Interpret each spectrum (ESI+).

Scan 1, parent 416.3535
95.084  9
105.071  16
107.084  14
109.102  20
114.091  22 "C6H12NO+"
121.102  9
124.114  16
126.129  29 "C8H16N+"
131.091  9
135.117  29 "C10H15+"
145.102  25 "C11H13+"
147.117  39 "C11H15+"
149.134  12
159.117  20 "C12H15+"
161.133  171 "C12H17+"
162.135  22
163.111  11
166.086  9
171.116  15
173.133  19
183.115  10
185.133  12
199.148  10
251.181  12
253.194  9
255.213  156 "C19H27+ loss of C8H19NO2"
256.215  16
273.222  175 "C19H29O+ loss of C8H17NO"
274.225  53
295.145  37
379.300  8
398.343  149 "C27H44NO+ loss of H2O"
399.345  56
400.353  12
414.340  9
416.353  999 "precursor"
ID: Tentative: Tomatidine (C27H45NO2, [M+H]+), C1CC2C(CCC3CC(O)CCC32C)C2CC3OC4(CCC(C)CN4)C(C)C3C12C, or a close isomer. tR 302 s.

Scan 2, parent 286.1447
84.081  13 "C5H10N+ tetrahydropyridinium (piperidine type)"
103.054  16 "C8H7+ loss of C9H13NO3"
112.076  31 "C6H10NO+ loss of C11H10O2"
115.055  244 "C9H7+ loss of C8H13NO3"
116.058  24
117.067  12
122.097  11 "C8H12N+ loss of C9H8O3"
135.045  350 "C8H7O2+ loss of C9H13NO"
136.047  35
143.049  284 "C10H7O+ loss of C7H13NO2"
144.054  28
151.098  45
155.061  10
159.045  77 "C10H7O2+ loss of C7H13NO"
160.047  11
171.045  223 "C11H7O2+ loss of C6H13NO"
172.048  39
173.060  82 "C11H9O2+ loss of C6H11NO"
174.063  21
201.056  999 "C12H9O3+ loss of C5H11N"
202.059  112
203.060  14
286.144  159 "precursor"
ID: [M+H]+, C17H19NO3, O=C(C=CC=Cc1ccc2c(c1)OCO2)N1CCCCC1, Piperine [level 2]. tR 334 s.

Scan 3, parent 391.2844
95.087  99 "C7H11+"
107.086  170 "C8H11+"
109.101  140 "C8H13+"
119.085  127 "C9H11+"
121.102  96 "C9H13+"
131.087  90 "C10H11+"
133.103  229 "C10H13+"
143.086  107
145.102  806 "C11H13+"
146.105  128
147.116  435 "C11H15+"
149.132  245 "C11H17+"
157.102  121 "C12H13+"
159.118  269 "C12H15+"
161.133  137 "C12H17+"
171.117  109 "C13H15+"
173.132  123 "C13H17+"
187.149  147 "C14H19+"
197.130  111
199.149  315 "C15H19+ loss of C9H20O4"
201.165  201 "C15H21+ loss of C9H18O4"
211.149  118
213.163  300 "C16H21+ loss of C8H18O4"
215.179  174 "C16H23+ loss of C8H16O4"
227.145  140
227.180  114 "C17H23+ loss of C7H16O4"
245.152  148 "C16H21O2+ loss of C8H18O2"
307.242  103
309.258  999 "C23H33+ loss of CH6O4"
310.262  139
325.253  398
337.254  159 "C24H33O+ loss of 3 H2O"
353.249  190
355.262  519 "C24H35O2+ loss of 2 H2O"
356.268  127
373.273  91 "C24H37O3+ loss of H2O"
ID: C24H38O4, [M+H]+: 12-Ketolithocholic acid or an isomer (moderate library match). CC(CCC(=O)O)C1CCC2C3CCC4CC(O)CCC4(C)C3CC(=O)C12C. tR 349 s.

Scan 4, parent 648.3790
87.044  161 "C4H7O2+"
89.060  501 "C4H9O2+"
99.044  172 "C5H7O2+"
111.045  176 "C6H7O2+"
125.060  110 "C7H9O2+"
129.055  79 "C6H9O3+"
131.072  85 "C6H11O3+"
133.086  999 "C6H13O3+"
134.090  93
137.059  63 "C8H9O2+"
151.097  52 "C6H15O4+"
155.071  362 "C8H11O3+"
156.075  38
173.081  130 "C8H13O4+"
175.097  91 "C8H15O4+"
177.113  408 "C8H17O4+"
195.123  73 "C8H19O5+"
199.098  109 "C10H15O4+"
217.108  59 "C10H17O5+"
219.124  45 "C10H19O5+"
221.139  98 "C10H21O5+"
239.150  65 "C10H23O6+"
243.123  81 "C12H19O5+"
261.134  113 "C12H21O6+"
283.175  51 "C12H27O7+"
287.149  117 "C14H23O6+"
305.160  133 "C14H25O7+"
331.175  50 "C16H27O7+"
349.186  98 "C16H29O8+"
375.204  35
393.213  56
543.302  38
587.330  54 "C26H51O14+ loss of C2H7NO"
631.354  539 "C28H55O15+ loss of NH3"
632.357  169
648.379  151 "precursor"
ID: Ion C28H58NO15+, likely [M+NH4]+ of C28H54O15; structure open. tR 204 s.
Structure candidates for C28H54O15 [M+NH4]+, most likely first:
- 8% OCCOCCOCCOCCOCCOCCOC1COC2C(OCCOCCOCCOCCOCCO)COC12 (in silico)
- 5% O=C(O)CCCCC(=O)OCCOCCOCCOCCOCCOCCOCCOCCOCCOCCOCCO
- 87% other

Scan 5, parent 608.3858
86.096  10
87.045  37 "C4H7O2+"
89.060  510 "C4H9O2+"
90.063  54
107.072  19
117.092  14 "C6H13O2+"
122.072  21
131.070  68
133.086  999 "C6H13O3+"
134.089  74
135.098  10
136.076  11
159.102  17
175.098  51
177.113  374 "C8H17O4+"
178.117  27
215.142  10
219.123  18 "C10H19O5+"
221.140  87 "C10H21O5+"
222.143  16
229.151  10
265.166  38 "C12H25O6+"
309.190  20
327.201  18
329.149  13
353.219  18
371.228  13
503.311  13
547.330  18
591.359  140
592.365  50
593.371  13
608.386  69 "precursor"
ID: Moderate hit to HO-PEG13-OH, OCCOCCOCCOCCOCCOCCOCCOCCOCCOCCOCCOCCOCCO; C26H54O14 as [M+NH4]+. The formula is firmer than the structure. tR 208 s.

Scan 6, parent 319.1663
120.082  49 "C8H10N+ loss of C9H13NO4"
134.097  45 "C9H12N+ loss of C8H11NO4"
136.075  73 "C8H10NO+ loss of C9H13NO3"
138.092  68 "C8H12NO+ loss of C9H11NO3"
150.092  54 "C9H12NO+ loss of C8H11NO3"
162.093  45 "C10H12NO+ loss of C7H11NO3"
164.071  79 "C9H10NO2+ loss of C8H13NO2"
190.087  50 "C11H12NO2+ loss of C6H11NO2"
202.123  120 "C13H16NO+ loss of C4H7NO3"
203.121  81
213.103  108 "C13H13N2O+ loss of C4H10O3"
214.121  66
217.098  47 "C12H13N2O2+ loss of C5H10O2"
227.119  89 "C14H15N2O+ loss of C3H8O3"
228.130  138
229.133  76 "C14H17N2O+ loss of C3H6O3"
229.170  54 "C15H21N2+ loss of C2H2O4"
231.113  233 "C13H15N2O2+ loss of C4H8O2"
240.136  52
241.134  114 "C15H17N2O+ loss of C2H6O3"
242.141  99
244.119  55
245.129  60 "C14H17N2O2+ loss of C3H6O2"
246.137  999 "C14H18N2O2+•"
247.144  365 "C14H19N2O2+ loss of C3H4O2"
248.148  60
255.149  87 "C16H19N2O+ loss of CH2O2 + H2O"
256.134  121 "C16H18NO2+ loss of CH5NO2"
257.165  731 "C16H21N2O+ loss of CH2O3"
258.167  94
273.160  89 "C16H21N2O2+ loss of CH2O2"
283.145  164 "C17H19N2O2+ loss of 2 H2O"
286.132  77
301.155  399 "C17H21N2O3+ loss of H2O"
302.160  73
319.167  132 "precursor"
ID: Ion C17H23N2O4+, likely [M+H]+ of C17H22N2O4; structure open. tR 209 s.

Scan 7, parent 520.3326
84.081  15
86.099  16
87.044  67 "C4H7O2+"
89.060  878 "C4H9O2+"
90.064  32
107.071  26
110.071  22
117.089  17
120.081  16
129.104  32
131.072  47
133.086  999 "C6H13O3+"
134.090  62
136.077  30
173.129  38
175.098  31 "C8H15O4+"
177.113  366 "C8H17O4+"
178.116  27
187.106  48
200.139  21
201.124  119
214.119  14
221.140  50 "C10H21O5+"
228.133  24
229.118  21
243.135  15
265.167  28
283.177  32
309.189  16
312.155  22
327.203  20
415.259  19
459.271  20
503.306  140 "C22H47O12+ loss of NH3"
504.311  20
520.333  16 "precursor"
ID: C22H46O12, [M+NH4]+: undecaethylene glycol or an isomer (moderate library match). OCCOCCOCCOCCOCCOCCOCCOCCOCCOCCOCCO. tR 197 s.

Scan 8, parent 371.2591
93.071  115 "C7H9+"
105.069  194 "C8H9+"
107.085  102 "C8H11+"
117.033  93 "C8H5O+"
119.087  125 "C9H11+"
121.102  94 "C9H13+"
133.101  139 "C10H13+"
145.029  516 "C9H5O2+"
145.102  531 "C11H13+"
146.032  109
147.117  999 "C11H15+"
149.059  112
157.102  95 "C12H13+"
159.117  117 "C12H15+"
161.060  148 "C10H9O2+"
161.134  100
171.117  92 "C13H15+"
175.148  77 "C13H19+ loss of C11H16O3"
177.055  879 "C10H9O3+ loss of C14H26"
185.134  87 "C14H17+ loss of C10H18O3"
197.133  146 "C15H17+ loss of C9H18O3"
199.149  344 "C15H19+ loss of C9H16O3"
201.164  99 "C15H21+ loss of C9H14O3"
211.148  131 "C16H19+ loss of C8H16O3"
213.164  164 "C16H21+ loss of C8H14O3"
215.181  82 "C16H23+ loss of C8H12O3"
243.141  86
253.087  167
255.214  82
285.112  268
307.242  181 "C23H31+ loss of CH2O2 + H2O"
325.254  605 "C23H33O+ loss of CH2O2"
326.258  132
335.238  118 "C24H31O+ loss of 2 H2O"
353.249  152 "C24H33O2+ loss of H2O"
371.260  123 "precursor"
ID: The ion is C24H35O3+. Likely class: Steroids and steroid derivatives. tR 345 s.

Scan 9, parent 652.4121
87.044  45 "C4H7O2+"
89.060  544 "C4H9O2+"
90.063  35
117.090  19
131.071  51 "C6H11O3+"
133.086  999 "C6H13O3+"
134.090  62
175.098  68 "C8H15O4+"
177.113  469 "C8H17O4+"
178.118  27
179.128  11
219.122  16
221.138  89 "C10H21O5+"
223.153  12
265.167  34 "C12H25O6+"
283.175  15
309.191  38
327.208  12
337.106  49
353.220  22
371.232  13
547.333  12
591.357  26
635.385  182 "C28H59O15+ loss of NH3"
636.388  77
637.389  18
652.409  111 "precursor"
ID: Formula C28H58O15, ion [M+NH4]+. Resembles HO-PEG14-OH (OCCOCCOCCOCCOCCOCCOCCOCCOCCOCCOCCOCCOCCOCCO) but not peak for peak; possibly an isomer. tR 212 s.

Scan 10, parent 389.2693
105.070  94 "C8H9+"
107.086  105 "C8H11+"
109.102  77 "C8H13+"
119.086  144 "C9H11+"
121.101  77 "C9H13+"
131.086  87 "C10H11+"
133.102  159 "C10H13+"
145.102  548 "C11H13+"
147.117  928 "C11H15+"
148.121  99
149.132  91 "C11H17+"
157.102  97 "C12H13+"
159.118  211 "C12H15+"
161.133  206 "C12H17+"
165.128  112 "C11H17O+"
171.118  77 "C13H15+"
173.134  103 "C13H17+"
185.134  98 "C14H17+"
187.148  91 "C14H19+"
197.133  148 "C15H17+ loss of C9H20O4"
199.149  334 "C15H19+ loss of C9H18O4"
201.164  106 "C15H21+ loss of C9H16O4"
211.149  172 "C16H19+ loss of C8H18O4"
213.165  295 "C16H21+ loss of C8H16O4"
215.180  90 "C16H23+ loss of C8H14O4"
229.159  102 "C16H21O+ loss of C8H16O3"
243.139  105 "C16H19O2+ loss of C8H18O2"
307.243  292 "C23H31+ loss of CH6O4"
309.259  210 "C23H33+ loss of CH4O4"
325.254  999 "C23H33O+ loss of CH2O2 + H2O"
326.257  238
335.237  236 "C24H31O+ loss of 3 H2O"
353.248  351 "C24H33O2+ loss of 2 H2O"
354.252  74
355.263  125
371.260  220 "C24H35O3+ loss of H2O"
ID: The ion is C24H37O4+. tR 345 s.

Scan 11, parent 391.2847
93.071  69 "C7H9+"
105.070  106 "C8H9+"
107.086  105 "C8H11+"
119.085  110 "C9H11+"
133.101  103 "C10H13+"
135.117  100 "C10H15+"
143.089  92
145.101  252 "C11H13+"
147.118  298 "C11H15+"
149.098  75
149.135  66
159.117  144 "C12H15+"
161.133  162 "C12H17+"
162.113  174
163.112  76 "C11H15O+"
167.107  90 "C10H15O2+"
173.135  100
175.149  62 "C13H19+"
180.102  98
185.133  89 "C14H17+"
187.149  85 "C14H19+"
189.129  66 "C13H17O+"
193.126  72
199.150  101
201.164  116 "C15H21+ loss of C9H18O4"
207.138  102 "C13H19O2+ loss of C11H20O2"
213.164  199 "C16H21+ loss of C8H18O4"
215.180  96 "C16H23+ loss of C8H16O4"
227.180  89 "C17H23+ loss of C7H16O4"
229.161  91
241.196  74 "C18H25+ loss of C6H14O4"
247.169  202 "C16H23O2+ loss of C8H16O2"
319.241  90 "C24H31+ loss of H8O4"
337.253  108 "C24H33O+ loss of 3 H2O"
355.264  999 "C24H35O2+ loss of 2 H2O"
356.268  246
ID: The ion is C24H39O4+. Likely class: Steroids and steroid derivatives. tR 277 s.

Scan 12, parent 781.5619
97.065  15
99.047  15
123.080  14
135.114  12
137.060  33
149.132  14
153.091  13
155.071  30
169.087  15
215.178  17
245.158  36
247.168  27
261.184  19
296.212  13
309.258  505 "C23H33+"
310.261  152
325.251  12
327.265  26
337.254  149 "C24H33O+"
338.255  55
339.269  13
351.140  12
355.264  659 "C24H35O2+"
356.268  200
357.278  71 "C24H37O2+"
358.292  19
371.259  39
373.275  999 "C24H37O3+"
374.280  228
375.284  31
391.122  17
391.285  463 "C24H39O4+"
392.288  138
393.286  16
413.267  24
779.406  13
ID: The ion is C48H77O8+. tR 343 s.

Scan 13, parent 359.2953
81.071  131 "C6H9+"
93.068  152
95.086  367 "C7H11+"
107.086  601 "C8H11+"
109.101  328 "C8H13+"
110.105  109
113.060  134 "C6H9O2+"
119.086  305 "C9H11+"
121.102  699 "C9H13+"
122.106  113
133.101  228 "C10H13+"
135.118  725 "C10H15+"
136.122  133
145.102  129 "C11H13+"
147.118  269 "C11H15+"
149.134  999 "C11H17+"
151.110  203
159.118  194 "C12H15+"
161.133  319 "C12H17+ loss of C12H22O2"
163.073  112
163.149  407 "C12H19+ loss of C12H20O2"
173.134  116 "C13H17+ loss of C11H22O2"
175.148  259 "C13H19+ loss of C11H20O2"
177.165  197 "C13H21+ loss of C11H18O2"
181.125  105
187.151  136
189.165  140 "C14H21+ loss of C10H18O2"
191.181  101 "C14H23+ loss of C10H16O2"
195.136  173
209.154  98 "C13H21O2+ loss of C11H18"
215.180  153 "C16H23+ loss of C8H16O2"
217.192  104
249.184  103 "C16H25O2+ loss of C8H14"
261.186  99 "C17H25O2+ loss of C7H14"
357.282  221
359.299  289 "precursor"
ID: The ion is C24H39O2+. tR 346 s.

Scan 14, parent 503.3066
70.065  42
86.097  64
87.045  56 "C4H7O2+"
89.060  999 "C4H9O2+"
90.063  60
103.055  30
110.071  69
117.092  53 "C6H13O2+"
120.081  115
122.071  51
123.079  67
124.077  37
129.102  38
131.072  42 "C6H11O3+"
133.086  737 "C6H13O3+"
134.089  62
136.073  66
138.095  31
153.103  38
169.136  30
171.114  37
173.126  36
177.116  113
187.147  37
195.087  47
195.126  29
197.134  55
201.127  73
215.141  56
221.138  31 "C10H21O5+"
229.155  60
239.085  32
271.079  31
283.172  30
337.109  32
ID: Formula C22H46O12, ion [M+H]+. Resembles undecaethylene glycol (OCCOCCOCCOCCOCCOCCOCCOCCOCCOCCOCCO) but not peak for peak; possibly an isomer. tR 197 s.

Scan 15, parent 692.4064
87.044  170 "C4H7O2+"
89.060  513 "C4H9O2+"
99.044  122 "C5H7O2+"
111.045  155 "C6H7O2+"
125.061  112 "C7H9O2+"
129.055  58 "C6H9O3+"
131.070  124 "C6H11O3+"
133.086  999 "C6H13O3+"
134.089  44
137.059  47 "C8H9O2+"
151.097  33
155.071  331 "C8H11O3+"
173.081  136 "C8H13O4+"
175.097  83 "C8H15O4+"
177.113  344 "C8H17O4+"
178.116  36
199.097  92 "C10H15O4+"
213.124  36
217.107  46 "C10H17O5+"
221.140  59 "C10H21O5+"
239.150  63 "C10H23O6+"
243.125  83 "C12H19O5+"
261.135  62 "C12H21O6+"
265.166  39
283.174  59 "C12H27O7+"
287.152  69
305.160  73 "C14H25O7+"
331.175  49 "C16H27O7+"
349.188  62 "C16H29O8+"
375.204  38
393.211  49
631.355  46 "C28H55O15+ loss of C2H7NO"
675.380  396 "C30H59O16+ loss of NH3"
676.382  115
677.390  34
692.408  147 "precursor"
ID: Ion C30H62NO16+, likely [M+NH4]+ of C30H58O16; structure open. tR 210 s.
Structure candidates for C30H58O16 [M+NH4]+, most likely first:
- 8% OCCOCCOCCOCCOCCOCCOC1COC2C(OCCOCCOCCOCCOCCOCCO)COC12 (in silico)
- 4% O=C(O)CCCCC(=O)OCCOCCOCCOCCOCCOCCOCCOCCOCCOCCOCCOCCO
- 3% O=C(CCCCC(=O)OCCOCCOCCOCCOCCOCCO)OCCOCCOCCOCCOCCOCCO (in silico)
- 85% other

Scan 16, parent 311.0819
92.050  126 "C6H6N+"
93.056  14
108.044  408 "C6H6NO+"
109.048  27
110.060  18
126.067  15
127.051  40
141.053  44
154.062  116 "C6H8N3O2+ loss of C6H7NO2S"
155.069  81
156.012  376 "C6H6NO2S+ loss of C6H9N3O2"
156.077  999 "C6H10N3O2+ loss of C6H5NO2S"
157.015  25
157.048  33
157.080  70
158.008  14
173.059  78
218.024  73 "C6H8N3O4S+ loss of C6H7N"
230.081  42
236.034  10
245.104  100 "C12H13N4O2+ loss of H2O2S"
246.106  14
311.082  154 "precursor"
ID: The ion is C12H15N4O4S+. Likely class: Benzene and substituted derivatives. tR 236 s.

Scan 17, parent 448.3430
100.076  13
128.071  169 "C6H10NO2+"
129.074  12
140.107  13
156.102  17
161.133  26
255.211  22
273.222  29
324.147  14
430.332  999 "C27H44NO3+ loss of H2O"
431.336  303
432.338  45
ID: The ion is C27H46NO4+. tR 254 s.

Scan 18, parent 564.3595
87.045  57 "C4H7O2+"
89.060  672 "C4H9O2+"
90.063  35
117.091  10 "C6H13O2+"
120.081  14
131.070  40 "C6H11O3+"
133.086  999 "C6H13O3+"
134.090  84
175.097  47 "C8H15O4+"
177.112  410 "C8H17O4+"
178.115  37
179.116  11
219.123  15
221.139  82 "C10H21O5+"
265.165  41 "C12H25O6+"
309.192  23 "C14H29O7+"
327.204  12
337.107  10
353.218  13
371.227  10
459.282  13
503.305  15 "C22H47O12+ loss of C2H7NO"
547.333  157 "C24H51O13+ loss of NH3"
548.337  55
549.339  13
564.359  36 "precursor"
ID: Putatively dodecaethylene glycol (C24H50O13, [M+NH4]+): OCCOCCOCCOCCOCCOCCOCCOCCOCCOCCOCCOCCO No standard was run, so an isomer is possible. tR 202 s.

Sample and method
Source: Homo sapiens
MS platform: maXis
Preparation in this study: Fecal extracts analysed by C18 reversed-phase UHPLC with positive-mode LC-MS/MS on a Bruker maXis Impact.
Sample: time: post supplementation; method: C18 RP-UHPLC, positive mode, Bruker maXis Impact; material: feces; treatment: ketone supplementation with ketogenic diet
Dataset: OSU - STAK - Human Fecal Samples - Ketone Supplementation
